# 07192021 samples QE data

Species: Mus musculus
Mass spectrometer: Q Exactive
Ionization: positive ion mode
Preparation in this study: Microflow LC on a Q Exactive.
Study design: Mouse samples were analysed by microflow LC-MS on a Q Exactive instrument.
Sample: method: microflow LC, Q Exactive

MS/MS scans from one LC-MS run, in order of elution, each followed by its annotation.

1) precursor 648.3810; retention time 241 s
major (>40%)	89.060 [C4H9O2+] / 133.086 [C6H13O3+]
moderate (10-40%)	69.034 [C4H5O+] / 87.044 [C4H7O2+] / 99.044 [C5H7O2+] / 111.044 [C6H7O2+]
minor (<10%)	73.029 [C3H5O2+] / 79.030 / 83.049 [C5H7O+] / 117.091 [C6H13O2+] / 125.060 [C7H9O2+] / 155.071 [C8H11O3+] / 177.112 [C8H17O4+]
Annotation?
Likely formula C28H54O15 ([M+NH4]+, ion C28H58NO15+).

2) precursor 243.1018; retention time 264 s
major (>40%)	107.049 [C7H7O+ hydroxybenzyl] / 123.044 [C7H7O2+] / 133.065 [C9H9O+]
moderate (10-40%)	243.101 [precursor]
minor (<10%)	105.070 [C8H9+] / 137.060 [C8H9O2+] / 149.060 [C9H9O2+ (*C1COc2cc(O)ccc2C1)]
Best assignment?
C15H14O3, seen as [M+H]+. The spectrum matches Equol, Oc1ccc(C2COc3cc(O)ccc3C2)cc1 (MSI level 2). Compound class: Isoflavonoids.

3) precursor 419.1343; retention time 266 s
major (>40%)	107.049 [C7H7O+] / 123.044 [C7H7O2+] / 133.065 [C9H9O+] / 147.044 [C9H7O2+] / 308.105 [C19H16O4+•]
moderate (10-40%)	85.029 [C4H5O2+] / 149.060 [C9H9O2+] / 243.102 [C15H15O3+] / 267.102 [C17H15O3+]
minor (<10%)	73.029 / 99.008 [C4H3O3+] / 113.023 [C5H5O3+] / 131.034 [C5H7O4+] / 137.060 / 141.018 [C6H5O4+] / 157.065 / 165.055 [C9H9O3+] / 173.060 [C11H9O2+] / 188.047 / 192.173 / 201.055 [C12H9O3+] / 203.071 [C12H11O3+] / 219.066 [C12H11O4+] / 255.103 [C16H15O3+] / 279.099 / 309.112 [C19H17O4+] / 347.094
Identity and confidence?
Likely formula C21H22O9 ([M+H]+, ion C21H23O9+).
Structure candidates for C21H22O9 [M+H]+, most likely first: Equol 7-O-glucuronide, O=C(O)C1OC(Oc2ccc3c(c2)OCC(c2ccc(O)cc2)C3)C(O)C(O)C1O (0.48); Equol 4'-O-glucuronide, O=C(O)C1OC(Oc2ccc(C3COc4cc(O)ccc4C3)cc2)C(O)C(O)C1O (0.11); not listed (0.41)

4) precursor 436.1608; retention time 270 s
major (>40%)	107.049 [C7H7O+] / 123.044 [C7H7O2+] / 243.102 [C15H15O3+]
moderate (10-40%)	85.029 [C4H5O2+] / 133.065 [C9H9O+] / 141.018 [C6H5O4+] / 308.105 [C19H16O4+•]
minor (<10%)	73.029 / 113.024 [C5H5O3+] / 131.034 [C5H7O4+] / 147.045 [C9H7O2+] / 159.030 [C6H7O5+] / 165.056 / 243.065 / 267.102 [C17H15O3+] / 339.127 / 383.114 [C21H19O7+ loss of 2 H2O + NH3]
What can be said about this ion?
Composition C21H26NO9+; not identified further. Likely class: Isoflavonoids.

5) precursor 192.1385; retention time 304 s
major (>40%)	119.049 [C8H7O+ loss of C4H11N] / 192.138 [precursor]
moderate (10-40%)	128.019
minor (<10%)	72.045 / 100.024 / 100.076 [C5H10NO+ loss of C7H8] / 110.008 / 146.030
Annotation?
Composition C12H18NO+; not identified further. Likely class: Benzene and substituted derivatives.
